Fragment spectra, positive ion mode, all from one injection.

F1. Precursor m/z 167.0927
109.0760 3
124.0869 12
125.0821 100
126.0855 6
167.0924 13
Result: C7H11N4O+; most likely C7H10N4O as [M+H]+. No structure assigned. Likely class: Organonitrogen compounds. RT = 8.5 min.
Peaks: 167.0924 C7H11N4O+ precursor | 125.0821 C5H9N4+ | 124.0869 C6H10N3+
Structure candidates for C7H10N4O [M+H]+, most likely first: CC(=O)Nc1nc(C)nc(C)n1 (in silico) 0.06 | CC(=O)Nc1nnc(C)c(C)n1 (in silico) 0.05 | N-[6-(methylamino)pyrimidin-4-yl]acetamide, CNc1cc(NC(C)=O)ncn1 0.04 | none of these 0.85

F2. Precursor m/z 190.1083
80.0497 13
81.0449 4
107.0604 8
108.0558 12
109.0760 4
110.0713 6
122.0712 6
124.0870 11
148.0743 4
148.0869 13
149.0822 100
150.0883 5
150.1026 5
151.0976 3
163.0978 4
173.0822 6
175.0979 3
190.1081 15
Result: The ion is C9H12N5+. RT = 8.6 min.
Peaks: 190.1081 C9H12N5+ precursor | 173.0822 C9H9N4+ | 150.1026 C8H12N3+ | 149.0822 C7H9N4+ | 148.0869 C8H10N3+ | 124.0870 C6H10N3+ | 122.0712 C6H8N3+ | 110.0713 C5H8N3+ | 109.0760 C6H9N2+ | 108.0558 C5H6N3+ | 107.0604 C6H7N2+ | 80.0497 C5H6N+

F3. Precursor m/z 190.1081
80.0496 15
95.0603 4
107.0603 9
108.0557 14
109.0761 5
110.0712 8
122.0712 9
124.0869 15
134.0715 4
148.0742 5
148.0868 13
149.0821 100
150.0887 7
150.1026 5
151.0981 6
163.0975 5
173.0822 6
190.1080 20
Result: The ion is C9H12N5+. RT = 8.5 min.
Peaks: 190.1080 C9H12N5+ precursor | 173.0822 C9H9N4+ | 163.0975 C8H11N4+ | 151.0981 C7H11N4+ | 150.1026 C8H12N3+ | 149.0821 C7H9N4+ | 148.0868 C8H10N3+ | 124.0869 C6H10N3+ | 122.0712 C6H8N3+ | 110.0712 C5H8N3+ | 109.0761 C6H9N2+ | 108.0557 C5H6N3+ | 107.0603 C6H7N2+ | 80.0496 C5H6N+

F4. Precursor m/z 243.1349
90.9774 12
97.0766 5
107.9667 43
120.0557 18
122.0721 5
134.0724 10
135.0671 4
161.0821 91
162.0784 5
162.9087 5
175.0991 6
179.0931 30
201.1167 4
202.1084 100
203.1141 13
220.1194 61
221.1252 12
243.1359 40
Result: The ion is C12H15N6+. This ion alone may not settle the call. RT = 8.5 min.
Peaks: 243.1359 C12H15N6+ precursor | 202.1084 C10H12N5+ | 175.0991 C9H11N4+ | 162.0784 C7H8N5+ | 161.0821 C8H9N4+ | 135.0671 C6H7N4+ | 134.0724 C7H8N3+ | 122.0721 C6H8N3+ | 120.0557 C6H6N3+ | 97.0766 C5H9N2+

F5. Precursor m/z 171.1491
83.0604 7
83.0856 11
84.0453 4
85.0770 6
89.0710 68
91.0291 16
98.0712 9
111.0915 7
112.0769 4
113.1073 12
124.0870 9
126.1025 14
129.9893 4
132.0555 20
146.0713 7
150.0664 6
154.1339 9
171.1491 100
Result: C9H19N2O+; most likely C9H18N2O as [M+H]+. No structure assigned. RT = 8.5 min.
Peaks: 171.1491 C9H19N2O+ precursor | 113.1073 C6H13N2+ | 112.0769 C6H10NO+ | 111.0915 C6H11N2+ | 89.0710 C3H9N2O+ | 85.0770 C4H9N2+ | 84.0453 C4H6NO+ | 83.0856 C6H11+ | 83.0604 C4H7N2+
Structure candidates for C9H18N2O [M+H]+, most likely first: 3-Cyclohexyl-1,1-dimethylurea, CN(C)C(=O)NC1CCCCC1 0.14 | none of these 0.86

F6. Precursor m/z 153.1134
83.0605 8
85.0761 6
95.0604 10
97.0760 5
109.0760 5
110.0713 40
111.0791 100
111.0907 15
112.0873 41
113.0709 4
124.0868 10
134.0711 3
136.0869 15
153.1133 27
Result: The ion is C7H13N4+. RT = 8.4 min.
Peaks: 153.1133 C7H13N4+ precursor | 136.0869 C7H10N3+ | 124.0868 C6H10N3+ | 112.0873 C5H10N3+ | 111.0907 C6H11N2+ | 110.0713 C5H8N3+ | 109.0760 C6H9N2+ | 97.0760 C5H9N2+ | 95.0604 C5H7N2+ | 85.0761 C4H9N2+ | 83.0605 C4H7N2+

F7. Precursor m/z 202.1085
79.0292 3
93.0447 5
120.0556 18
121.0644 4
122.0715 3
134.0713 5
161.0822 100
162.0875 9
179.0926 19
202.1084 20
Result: The ion is C10H12N5+. Co-elutes with F4, which gives this ion as a fragment: possibly formed in the source. RT = 8.5 min.
Peaks: 202.1084 C10H12N5+ precursor | 161.0822 C8H9N4+ | 134.0713 C7H8N3+ | 120.0556 C6H6N3+ | 93.0447 C5H5N2+

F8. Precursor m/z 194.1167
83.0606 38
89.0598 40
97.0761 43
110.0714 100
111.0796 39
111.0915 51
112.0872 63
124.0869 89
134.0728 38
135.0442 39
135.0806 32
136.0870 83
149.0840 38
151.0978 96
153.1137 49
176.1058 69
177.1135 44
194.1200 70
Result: The ion is C11H16NO2+. RT = 8.7 min.
Peaks: 176.1058 C11H14NO+ | 135.0806 C9H11O+ | 135.0442 C8H7O2+ | 111.0796 C7H11O+

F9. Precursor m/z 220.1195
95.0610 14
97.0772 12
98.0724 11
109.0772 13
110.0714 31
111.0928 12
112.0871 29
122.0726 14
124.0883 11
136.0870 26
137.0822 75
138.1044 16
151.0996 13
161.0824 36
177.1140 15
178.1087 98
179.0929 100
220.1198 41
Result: The ion is C10H14N5O+. RT = 8.6 min.
Peaks: 220.1198 C10H14N5O+ precursor | 179.0929 C8H11N4O+ | 178.1087 C8H12N5+ | 161.0824 C8H9N4+ | 137.0822 C6H9N4+ | 136.0870 C7H10N3+ | 112.0871 C5H10N3+ | 111.0928 C6H11N2+ | 110.0714 C5H8N3+ | 109.0772 C6H9N2+ | 98.0724 C4H8N3+ | 97.0772 C5H9N2+ | 95.0610 C5H7N2+

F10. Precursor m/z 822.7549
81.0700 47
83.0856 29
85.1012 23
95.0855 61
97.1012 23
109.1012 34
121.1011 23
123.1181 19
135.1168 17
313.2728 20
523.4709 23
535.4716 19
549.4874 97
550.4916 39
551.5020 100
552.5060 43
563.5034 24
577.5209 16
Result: [M+NH4]+ of TG 48:1, C51H96O6 (rule-based lipid annotation). RT = 8.5 min.
Peaks: 577.5209 C37H69O4+ | 563.5034 C36H67O4+ | 551.5020 C35H67O4+ | 549.4874 C35H65O4+ | 535.4716 C34H63O4+ | 523.4709 C33H63O4+ | 313.2728 C19H37O3+ | 135.1168 C10H15+ | 123.1181 C9H15+ | 121.1011 C9H13+ | 109.1012 C8H13+ | 97.1012 C7H13+ | 95.0855 C7H11+ | 85.1012 C6H13+ | 83.0856 C6H11+ | 81.0700 C6H9+

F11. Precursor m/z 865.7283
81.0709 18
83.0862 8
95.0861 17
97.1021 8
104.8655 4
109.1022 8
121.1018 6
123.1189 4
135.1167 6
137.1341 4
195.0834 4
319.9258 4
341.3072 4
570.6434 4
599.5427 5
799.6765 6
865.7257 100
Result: Ion formula probably C54H98NaO6+. RT = 8.7 min.
Peaks: 865.7257 C54H98NaO6+ precursor | 341.3072 C21H41O3+ | 137.1341 C10H17+ | 135.1167 C10H15+ | 121.1018 C9H13+ | 109.1022 C8H13+ | 97.1021 C7H13+ | 95.0861 C7H11+ | 83.0862 C6H11+ | 81.0709 C6H9+

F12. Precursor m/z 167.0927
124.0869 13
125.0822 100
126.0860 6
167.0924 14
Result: C7H11N4O+; most likely C7H10N4O as [M+H]+. No structure assigned. Likely class: Organonitrogen compounds. RT = 8.7 min.
Peaks: 167.0924 C7H11N4O+ precursor | 125.0822 C5H9N4+ | 124.0869 C6H10N3+
Structure candidates for C7H10N4O [M+H]+, most likely first: CC(=O)Nc1nc(C)nc(C)n1 (in silico) 0.06 | CC(=O)Nc1nnc(C)c(C)n1 (in silico) 0.05 | N-[6-(methylamino)pyrimidin-4-yl]acetamide, CNc1cc(NC(C)=O)ncn1 0.04 | none of these 0.85

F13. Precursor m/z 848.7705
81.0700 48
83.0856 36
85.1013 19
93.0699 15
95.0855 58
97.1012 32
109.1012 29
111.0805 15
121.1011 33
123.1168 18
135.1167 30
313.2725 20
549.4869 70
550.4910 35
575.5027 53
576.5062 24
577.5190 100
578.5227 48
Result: Level 3: TG 50:2 | C53H98O6 | [M+NH4]+. RT = 8.7 min.
Peaks: 577.5190 C37H69O4+ | 575.5027 C37H67O4+ | 549.4869 C35H65O4+ | 313.2725 C19H37O3+ | 135.1167 C10H15+ | 123.1168 C9H15+ | 121.1011 C9H13+ | 111.0805 C7H11O+ | 109.1012 C8H13+ | 97.1012 C7H13+ | 95.0855 C7H11+ | 93.0699 C7H9+ | 85.1013 C6H13+ | 83.0856 C6H11+ | 81.0700 C6H9+

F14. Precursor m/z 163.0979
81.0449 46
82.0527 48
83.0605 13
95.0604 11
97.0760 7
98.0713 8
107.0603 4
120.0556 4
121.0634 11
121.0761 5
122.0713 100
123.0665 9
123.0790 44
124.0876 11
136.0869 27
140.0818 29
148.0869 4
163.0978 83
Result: The ion is C8H11N4+. RT = 8.6 min.
Peaks: 163.0978 C8H11N4+ precursor | 136.0869 C7H10N3+ | 124.0876 C6H10N3+ | 123.0665 C5H7N4+ | 122.0713 C6H8N3+ | 121.0761 C7H9N2+ | 120.0556 C6H6N3+ | 98.0713 C4H8N3+ | 97.0760 C5H9N2+ | 95.0604 C5H7N2+ | 83.0605 C4H7N2+ | 81.0449 C4H5N2+

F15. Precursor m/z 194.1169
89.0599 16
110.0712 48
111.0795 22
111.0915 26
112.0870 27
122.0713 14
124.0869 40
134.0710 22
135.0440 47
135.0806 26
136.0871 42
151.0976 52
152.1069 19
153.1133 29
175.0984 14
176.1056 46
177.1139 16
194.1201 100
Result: Ion formula probably C11H16NO2+. RT = 8.4 min.
Peaks: 176.1056 C11H14NO+ | 152.1069 C9H14NO+ | 135.0806 C9H11O+ | 135.0440 C8H7O2+ | 111.0795 C7H11O+

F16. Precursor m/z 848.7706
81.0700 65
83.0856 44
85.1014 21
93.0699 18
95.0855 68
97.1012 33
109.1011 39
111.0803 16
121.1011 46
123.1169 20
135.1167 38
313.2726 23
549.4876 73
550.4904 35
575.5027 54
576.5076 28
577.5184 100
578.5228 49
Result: Lipid: TG 50:2 (C53H98O6, [M+NH4]+). RT = 8.5 min.
Peaks: 577.5184 C37H69O4+ | 575.5027 C37H67O4+ | 549.4876 C35H65O4+ | 313.2726 C19H37O3+ | 135.1167 C10H15+ | 123.1169 C9H15+ | 121.1011 C9H13+ | 111.0803 C7H11O+ | 109.1011 C8H13+ | 97.1012 C7H13+ | 95.0855 C7H11+ | 93.0699 C7H9+ | 85.1014 C6H13+ | 83.0856 C6H11+ | 81.0700 C6H9+

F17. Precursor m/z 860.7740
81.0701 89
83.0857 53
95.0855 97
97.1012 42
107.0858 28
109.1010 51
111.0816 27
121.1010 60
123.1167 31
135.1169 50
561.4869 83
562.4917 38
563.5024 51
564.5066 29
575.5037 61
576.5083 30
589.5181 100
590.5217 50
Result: The ion is C54H102NO6+. RT = 8.4 min.
Peaks: 589.5181 C38H69O4+ | 575.5037 C37H67O4+ | 563.5024 C36H67O4+ | 561.4869 C36H65O4+ | 135.1169 C10H15+ | 123.1167 C9H15+ | 121.1010 C9H13+ | 111.0816 C7H11O+ | 109.1010 C8H13+ | 107.0858 C8H11+ | 97.1012 C7H13+ | 95.0855 C7H11+ | 83.0857 C6H11+ | 81.0701 C6H9+

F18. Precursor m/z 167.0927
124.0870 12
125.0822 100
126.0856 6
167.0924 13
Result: C7H11N4O+; most likely C7H10N4O as [M+H]+. No structure assigned. Likely class: Organonitrogen compounds. RT = 8.6 min.
Peaks: 167.0924 C7H11N4O+ precursor | 125.0822 C5H9N4+ | 124.0870 C6H10N3+
Structure candidates for C7H10N4O [M+H]+, most likely first: CC(=O)Nc1nc(C)nc(C)n1 (in silico) 0.06 | CC(=O)Nc1nnc(C)c(C)n1 (in silico) 0.05 | N-[6-(methylamino)pyrimidin-4-yl]acetamide, CNc1cc(NC(C)=O)ncn1 0.04 | none of these 0.85

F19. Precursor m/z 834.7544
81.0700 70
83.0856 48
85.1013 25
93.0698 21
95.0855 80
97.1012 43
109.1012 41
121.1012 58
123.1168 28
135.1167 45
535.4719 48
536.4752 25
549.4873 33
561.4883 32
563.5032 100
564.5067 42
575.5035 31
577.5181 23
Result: Lipid: TG 49:2 (C52H96O6, [M+NH4]+). Sum composition; the individual chains are not resolved. RT = 8.7 min.
Peaks: 577.5181 C37H69O4+ | 575.5035 C37H67O4+ | 563.5032 C36H67O4+ | 561.4883 C36H65O4+ | 549.4873 C35H65O4+ | 535.4719 C34H63O4+ | 135.1167 C10H15+ | 123.1168 C9H15+ | 121.1012 C9H13+ | 109.1012 C8H13+ | 97.1012 C7H13+ | 95.0855 C7H11+ | 93.0698 C7H9+ | 85.1013 C6H13+ | 83.0856 C6H11+ | 81.0700 C6H9+

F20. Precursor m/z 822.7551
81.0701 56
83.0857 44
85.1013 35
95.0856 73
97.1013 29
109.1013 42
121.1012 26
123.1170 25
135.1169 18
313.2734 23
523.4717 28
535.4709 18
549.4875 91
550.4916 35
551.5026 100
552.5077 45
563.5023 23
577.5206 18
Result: triacylglycerol; TG 48:1; C51H96O6; [M+NH4]+. Sum composition; the individual chains are not resolved. RT = 8.6 min.
Peaks: 577.5206 C37H69O4+ | 563.5023 C36H67O4+ | 551.5026 C35H67O4+ | 549.4875 C35H65O4+ | 535.4709 C34H63O4+ | 523.4717 C33H63O4+ | 313.2734 C19H37O3+ | 135.1169 C10H15+ | 123.1170 C9H15+ | 121.1012 C9H13+ | 109.1013 C8H13+ | 97.1013 C7H13+ | 95.0856 C7H11+ | 85.1013 C6H13+ | 83.0857 C6H11+ | 81.0701 C6H9+

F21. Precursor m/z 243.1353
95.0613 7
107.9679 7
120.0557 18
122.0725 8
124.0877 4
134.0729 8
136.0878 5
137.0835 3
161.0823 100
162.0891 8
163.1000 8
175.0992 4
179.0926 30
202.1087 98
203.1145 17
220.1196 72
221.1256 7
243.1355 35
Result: The ion is C12H15N6+. This ion alone may not settle the call. RT = 8.6 min.
Peaks: 243.1355 C12H15N6+ precursor | 202.1087 C10H12N5+ | 161.0823 C8H9N4+ | 136.0878 C7H10N3+ | 134.0729 C7H8N3+ | 122.0725 C6H8N3+ | 120.0557 C6H6N3+ | 95.0613 C5H7N2+

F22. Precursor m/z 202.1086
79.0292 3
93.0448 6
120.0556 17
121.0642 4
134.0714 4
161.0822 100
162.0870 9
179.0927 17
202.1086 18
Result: The ion is C10H12N5+. RT = 8.6 min.
Peaks: 202.1086 C10H12N5+ precursor | 161.0822 C8H9N4+ | 120.0556 C6H6N3+ | 93.0448 C5H5N2+

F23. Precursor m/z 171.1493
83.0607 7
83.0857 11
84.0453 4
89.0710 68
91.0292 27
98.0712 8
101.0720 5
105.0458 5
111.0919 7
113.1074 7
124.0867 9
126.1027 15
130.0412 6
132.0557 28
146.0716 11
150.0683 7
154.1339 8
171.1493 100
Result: C9H19N2O+; most likely C9H18N2O as [M+H]+. No structure assigned. RT = 8.6 min.
Peaks: 171.1493 C9H19N2O+ precursor | 113.1074 C6H13N2+ | 111.0919 C6H11N2+ | 101.0720 C4H9N2O+ | 89.0710 C3H9N2O+ | 84.0453 C4H6NO+ | 83.0857 C6H11+ | 83.0607 C4H7N2+
Structure candidates for C9H18N2O [M+H]+, most likely first: 3-Cyclohexyl-1,1-dimethylurea, CN(C)C(=O)NC1CCCCC1 0.14 | none of these 0.86

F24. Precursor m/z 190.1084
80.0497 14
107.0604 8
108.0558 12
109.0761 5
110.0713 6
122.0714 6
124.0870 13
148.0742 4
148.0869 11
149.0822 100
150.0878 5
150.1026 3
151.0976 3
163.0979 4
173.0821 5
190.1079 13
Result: The ion is C9H12N5+. RT = 8.7 min.
Peaks: 190.1079 C9H12N5+ precursor | 173.0821 C9H9N4+ | 149.0822 C7H9N4+ | 148.0869 C8H10N3+ | 124.0870 C6H10N3+ | 122.0714 C6H8N3+ | 110.0713 C5H8N3+ | 109.0761 C6H9N2+ | 108.0558 C5H6N3+ | 107.0604 C6H7N2+ | 80.0497 C5H6N+

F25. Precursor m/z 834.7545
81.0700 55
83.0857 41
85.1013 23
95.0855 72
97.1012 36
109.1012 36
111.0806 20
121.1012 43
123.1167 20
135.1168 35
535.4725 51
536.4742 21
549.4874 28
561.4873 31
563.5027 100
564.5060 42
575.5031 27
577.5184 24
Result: Lipid: TG 49:2 (C52H96O6, [M+NH4]+). RT = 8.6 min.
Peaks: 577.5184 C37H69O4+ | 575.5031 C37H67O4+ | 563.5027 C36H67O4+ | 561.4873 C36H65O4+ | 549.4874 C35H65O4+ | 535.4725 C34H63O4+ | 135.1168 C10H15+ | 123.1167 C9H15+ | 121.1012 C9H13+ | 111.0806 C7H11O+ | 109.1012 C8H13+ | 97.1012 C7H13+ | 95.0855 C7H11+ | 85.1013 C6H13+ | 83.0857 C6H11+ | 81.0700 C6H9+

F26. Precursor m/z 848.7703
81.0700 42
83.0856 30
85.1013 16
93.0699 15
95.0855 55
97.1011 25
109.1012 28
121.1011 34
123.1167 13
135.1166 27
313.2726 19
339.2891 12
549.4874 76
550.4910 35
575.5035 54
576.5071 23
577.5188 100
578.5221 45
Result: triacylglycerol; TG 50:2; C53H98O6; [M+NH4]+. RT = 8.6 min.
Peaks: 577.5188 C37H69O4+ | 575.5035 C37H67O4+ | 549.4874 C35H65O4+ | 339.2891 C21H39O3+ | 313.2726 C19H37O3+ | 135.1166 C10H15+ | 123.1167 C9H15+ | 121.1011 C9H13+ | 109.1012 C8H13+ | 97.1011 C7H13+ | 95.0855 C7H11+ | 93.0699 C7H9+ | 85.1013 C6H13+ | 83.0856 C6H11+ | 81.0700 C6H9+

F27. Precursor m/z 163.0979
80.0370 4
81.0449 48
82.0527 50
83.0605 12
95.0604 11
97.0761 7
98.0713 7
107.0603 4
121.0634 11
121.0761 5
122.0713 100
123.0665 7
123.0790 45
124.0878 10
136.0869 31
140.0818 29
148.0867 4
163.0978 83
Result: The ion is C8H11N4+. RT = 8.7 min.
Peaks: 163.0978 C8H11N4+ precursor | 136.0869 C7H10N3+ | 124.0878 C6H10N3+ | 123.0665 C5H7N4+ | 122.0713 C6H8N3+ | 121.0761 C7H9N2+ | 98.0713 C4H8N3+ | 97.0761 C5H9N2+ | 95.0604 C5H7N2+ | 83.0605 C4H7N2+ | 81.0449 C4H5N2+

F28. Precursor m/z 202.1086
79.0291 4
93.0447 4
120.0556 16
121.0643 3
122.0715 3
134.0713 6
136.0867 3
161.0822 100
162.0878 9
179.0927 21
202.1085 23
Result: The ion is C10H12N5+. RT = 8.4 min.
Peaks: 202.1085 C10H12N5+ precursor | 161.0822 C8H9N4+ | 134.0713 C7H8N3+ | 120.0556 C6H6N3+ | 93.0447 C5H5N2+

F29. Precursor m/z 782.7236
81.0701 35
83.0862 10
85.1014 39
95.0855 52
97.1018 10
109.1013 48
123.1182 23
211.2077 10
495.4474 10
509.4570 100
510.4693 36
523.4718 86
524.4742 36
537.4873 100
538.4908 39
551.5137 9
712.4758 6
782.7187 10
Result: Level 3: TG 45:0 | C48H92O6 | [M+NH4]+. RT = 8.6 min.
Peaks: 782.7187 C48H96NO6+ precursor | 537.4873 C34H65O4+ | 523.4718 C33H63O4+ | 509.4570 C32H61O4+ | 211.2077 C14H27O+ | 123.1182 C9H15+ | 109.1013 C8H13+ | 97.1018 C7H13+ | 95.0855 C7H11+ | 85.1014 C6H13+ | 83.0862 C6H11+ | 81.0701 C6H9+

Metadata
Acquired on: Q Exactive
Sample metadata: run type: blank
Title: hair follicles propimycin detection
Keywords: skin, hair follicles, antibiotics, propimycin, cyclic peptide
